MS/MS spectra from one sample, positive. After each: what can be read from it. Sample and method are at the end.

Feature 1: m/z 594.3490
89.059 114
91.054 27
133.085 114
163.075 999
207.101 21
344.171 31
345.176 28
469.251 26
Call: Likely formula C28H48O12 ([M+NH4]+, ion C28H52NO12+). Likely class: Benzene and substituted derivatives. Estimated probability 0.94. Retention 6.4 min.
Fragment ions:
- 163.075 C10H11O2+
- 133.085 C6H13O3+
- 89.059 C4H9O2+
Possible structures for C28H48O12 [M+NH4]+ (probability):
- O=C(Cc1ccccc1)OCCOCCOCCOCCOCCOCCOCCOCCOCCOCCO (in silico) 21%
- O=C(CCOCCOCCOCCOCCOCCOCCOCCOCCOCCO)OCc1ccccc1 4%
- other 75%

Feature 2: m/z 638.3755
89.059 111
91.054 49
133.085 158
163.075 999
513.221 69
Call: Likely formula C30H52O13 ([M+NH4]+, ion C30H56NO13+). Likely class: Benzene and substituted derivatives. Estimated probability 0.99. Retention 6.5 min.
Fragment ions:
- 163.075 C10H11O2+
- 133.085 C6H13O3+
- 91.054 C7H7+
- 89.059 C4H9O2+
Possible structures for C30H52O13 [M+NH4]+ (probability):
- O=C(Cc1ccccc1)OCCOCCOCCOCCOCCOCCOCCOCCOCCOCCOCCO (in silico) 18%
- other 82%

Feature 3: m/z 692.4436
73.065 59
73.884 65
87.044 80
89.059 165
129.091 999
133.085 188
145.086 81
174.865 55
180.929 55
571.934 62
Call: Likely formula C31H62O15 ([M+NH4]+, ion C31H66NO15+). Estimated probability 0.92. Retention 6.5 min.
Fragment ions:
- 145.086 C7H13O3+
- 133.085 C6H13O3+
- 129.091 C7H13O2+
- 89.059 C4H9O2+
- 87.044 C4H7O2+
- 73.065 C4H9O+
Possible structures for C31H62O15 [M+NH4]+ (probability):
- CCC(C)C(=O)OCCOCCOCCOCCOCCOCCOCCOCCOCCOCCOCCOCCOCCO (in silico) 5%
- CCCCC(=O)OCCOCCOCCOCCOCCOCCOCCOCCOCCOCCOCCOCCOCCO (in silico) 4%
- CC(C)CC(=O)OCCOCCOCCOCCOCCOCCOCCOCCOCCOCCOCCOCCOCCO (in silico) 3%
- other 88%

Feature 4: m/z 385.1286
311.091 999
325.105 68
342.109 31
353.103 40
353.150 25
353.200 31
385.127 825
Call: Likely formula C21H20O7 ([M+H]+, ion C21H21O7+). Estimated probability 0.96. Retention 6.6 min.
Fragment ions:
- 385.127 precursor
- 325.105 C19H17O5+
- 311.091 C18H15O5+

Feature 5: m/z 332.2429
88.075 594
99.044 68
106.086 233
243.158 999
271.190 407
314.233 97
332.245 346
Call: Likely formula C17H33NO5 ([M+H]+, ion C17H34NO5+). Estimated probability 0.92. Retention 6.8 min.
Fragment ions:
- 332.245 precursor
- 271.190 C15H27O4+
- 243.158 C13H23O4+
- 106.086 C4H12NO2+
- 99.044 C5H7O2+
- 88.075 C4H10NO+
Possible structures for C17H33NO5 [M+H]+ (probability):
- O=C(O)CCCCCCCCCCCC(=O)OCCNCCO (in silico) 21%
- other 79%

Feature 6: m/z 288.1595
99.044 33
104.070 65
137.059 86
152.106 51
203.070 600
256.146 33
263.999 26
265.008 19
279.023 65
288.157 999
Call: Likely formula C17H21NO3 ([M+H]+, ion C17H22NO3+). Estimated probability 0.94. Retention 7.2 min.
Fragment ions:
- 288.157 precursor
- 203.070 C12H11O3+
- 152.106 C9H14NO+
- 137.059 C8H9O2+
- 104.070 C4H10NO2+
- 99.044 C5H7O2+
Possible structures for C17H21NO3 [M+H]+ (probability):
- Feruperin, COc1cc(C=CC=CC(=O)N2CCCCC2)ccc1O 35%
- O=C(C=CC=Cc1ccc(O)c(CO)c1)N1CCCCC1 3%
- COc1ccc(C=CC=CC(=O)N2CCCCC2)cc1O (in silico) 3%
- other 59%

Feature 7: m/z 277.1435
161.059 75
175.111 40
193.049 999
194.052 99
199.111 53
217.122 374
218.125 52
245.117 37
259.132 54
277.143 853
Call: The ion is C16H21O4+. Estimated probability 0.98. Retention 7.5 min.
Fragment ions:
- 277.143 precursor
- 259.132 C16H19O3+
- 217.122 C14H17O2+
- 199.111 C14H15O+
- 193.049 C10H9O4+
- 161.059 C10H9O2+

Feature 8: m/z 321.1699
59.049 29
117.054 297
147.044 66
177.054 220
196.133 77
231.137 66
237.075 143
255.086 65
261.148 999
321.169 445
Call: Likely formula C18H24O5 ([M+H]+, ion C18H25O5+). Estimated probability 0.89. Retention 7.6 min.
Fragment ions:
- 321.169 precursor
- 261.148 C16H21O3+
- 237.075 C12H13O5+
- 231.137 C15H19O2+
- 177.054 C10H9O3+
- 147.044 C9H7O2+
- 117.054 C5H9O3+

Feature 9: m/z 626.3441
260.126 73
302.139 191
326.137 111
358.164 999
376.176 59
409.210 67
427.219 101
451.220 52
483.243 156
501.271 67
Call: No annotation. Retention 7.7 min.

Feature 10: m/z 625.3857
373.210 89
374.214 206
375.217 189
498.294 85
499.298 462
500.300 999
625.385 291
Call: No annotation. Retention 8.0 min.

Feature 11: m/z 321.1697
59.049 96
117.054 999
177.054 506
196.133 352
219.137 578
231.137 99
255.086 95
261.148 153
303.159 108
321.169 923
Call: Likely formula C18H24O5 ([M+H]+, ion C18H25O5+). Estimated probability 0.82. Retention 8.0 min.
Fragment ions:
- 321.169 precursor
- 261.148 C16H21O3+
- 231.137 C15H19O2+
- 219.137 C14H19O2+
- 177.054 C10H9O3+
- 117.054 C5H9O3+
- 59.049 C3H7O+

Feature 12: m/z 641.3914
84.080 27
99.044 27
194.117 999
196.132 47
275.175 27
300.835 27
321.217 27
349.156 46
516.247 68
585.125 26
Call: Unassigned. Retention 8.1 min.

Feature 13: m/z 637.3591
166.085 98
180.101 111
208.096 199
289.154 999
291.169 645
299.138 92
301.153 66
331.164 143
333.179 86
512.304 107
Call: Likely formula C35H48N4O7 ([M+H]+, ion C35H49N4O7+). Likely class: Tetrapyrroles and derivatives. Estimated probability 0.91. Retention 8.2 min.
Fragment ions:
- 333.179 C18H25N2O4+
- 331.164 C18H23N2O4+
- 301.153 C17H21N2O3+
- 299.138 C17H19N2O3+
- 291.169 C16H23N2O3+
- 289.154 C16H21N2O3+
- 208.096 C11H14NO3+
- 180.101 C10H14NO2+
- 166.085 C9H12NO2+

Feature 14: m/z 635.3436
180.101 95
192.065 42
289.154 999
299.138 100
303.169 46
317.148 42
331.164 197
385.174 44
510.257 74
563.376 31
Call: Likely formula C35H46N4O7 ([M+H]+, ion C35H47N4O7+). Likely class: Tetrapyrroles and derivatives. Estimated probability 0.96. Retention 8.2 min.
Fragment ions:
- 510.257 C28H36N3O6+
- 385.174 C21H25N2O5+
- 331.164 C18H23N2O4+
- 317.148 C17H21N2O4+
- 303.169 C17H23N2O3+
- 299.138 C17H19N2O3+
- 289.154 C16H21N2O3+
- 192.065 C10H10NO3+
- 180.101 C10H14NO2+

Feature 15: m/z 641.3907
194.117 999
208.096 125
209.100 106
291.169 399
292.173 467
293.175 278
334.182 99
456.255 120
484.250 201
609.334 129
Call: Unassigned. Retention 8.3 min.

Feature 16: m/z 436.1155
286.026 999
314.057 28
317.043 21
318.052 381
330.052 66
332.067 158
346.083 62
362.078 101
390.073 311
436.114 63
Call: Likely formula C21H22ClNO7 ([M+H]+, ion C21H23ClNO7+). Likely class: Benzene and substituted derivatives. Estimated probability 0.98. Retention 8.4 min.
Fragment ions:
- 436.114 precursor
- 390.073 C19H17ClNO6+
- 362.078 C18H17ClNO5+
- 346.083 C18H17ClNO4+
- 332.067 C17H15ClNO4+
- 330.052 C17H13ClNO4+
- 318.052 C16H13ClNO4+
- 286.026 C15H9ClNO3+
Possible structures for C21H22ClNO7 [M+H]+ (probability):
- CCOC(=O)c1c(COCC(=O)OC)nc(C)c(C(=O)OC)c1-c1ccccc1Cl (in silico) 19%
- CCOC(=O)c1c(C)nc(COCC(=O)O)c(C(=O)OCC)c1-c1ccccc1Cl (in silico) 3%
- other 78%

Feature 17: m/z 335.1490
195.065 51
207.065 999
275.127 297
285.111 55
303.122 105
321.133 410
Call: C18H22O6, [M+H]+: COC(=O)CCC(C)=CCc1c(O)c2c(c(C)c1OC)COC2=O or an isomer (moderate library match). Retention 8.5 min.
Fragment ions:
- 321.133 C17H21O6+
- 303.122 C17H19O5+
- 285.111 C17H17O4+
- 275.127 C16H19O4+
- 207.065 C11H11O4+
- 195.065 C10H11O4+

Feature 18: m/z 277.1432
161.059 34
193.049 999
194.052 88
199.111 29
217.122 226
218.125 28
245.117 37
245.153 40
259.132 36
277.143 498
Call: The ion is C16H21O4+. Estimated probability 0.98. Retention 8.9 min.
Fragment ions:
- 277.143 precursor
- 217.122 C14H17O2+
- 193.049 C10H9O4+

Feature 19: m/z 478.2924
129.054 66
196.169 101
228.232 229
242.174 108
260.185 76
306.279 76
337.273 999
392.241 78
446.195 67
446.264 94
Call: Lipid: LPE 18:2 (C23H44NO7P, [M+H]+). Retention 9.0 min.
Fragment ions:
- 446.264 C22H41NO6P+
- 337.273 C21H37O3+
- 306.279 C20H36NO+
- 260.185 C13H26NO4+
- 242.174 C13H24NO3+
- 196.169 C12H22NO+
- 129.054 C6H9O3+

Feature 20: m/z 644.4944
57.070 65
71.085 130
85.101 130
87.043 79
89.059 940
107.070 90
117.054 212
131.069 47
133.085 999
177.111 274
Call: Likely formula C32H66O11 ([M+NH4]+, ion C32H70NO11+). Likely class: Organooxygen compounds. Estimated probability 0.85. Retention 9.8 min.
Fragment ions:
- 177.111 C8H17O4+
- 133.085 C6H13O3+
- 131.069 C6H11O3+
- 117.054 C5H9O3+
- 107.070 C4H11O3+
- 89.059 C4H9O2+
- 87.043 C4H7O2+
- 85.101 C6H13+
- 71.085 C5H11+
- 57.070 C4H9+
Possible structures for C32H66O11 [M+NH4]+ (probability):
- CCCCCCCCCCCCOCCOCCOCCOCCOCCOCCOCCOCCOCCOCCO 37%
- CC(C)CC(C)CC(CC(C)C)OCCOCCOCCOCCOCCOCCOCCOCCOCCOCCO 6%
- CCCCCCCCCCC(C)OCCOCCOCCOCCOCCOCCOCCOCCOCCOCCO (in silico) 4%
- other 53%

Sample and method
Source given for the study: environmental samples
MS platform: LTQ Orbitrap Elite
Study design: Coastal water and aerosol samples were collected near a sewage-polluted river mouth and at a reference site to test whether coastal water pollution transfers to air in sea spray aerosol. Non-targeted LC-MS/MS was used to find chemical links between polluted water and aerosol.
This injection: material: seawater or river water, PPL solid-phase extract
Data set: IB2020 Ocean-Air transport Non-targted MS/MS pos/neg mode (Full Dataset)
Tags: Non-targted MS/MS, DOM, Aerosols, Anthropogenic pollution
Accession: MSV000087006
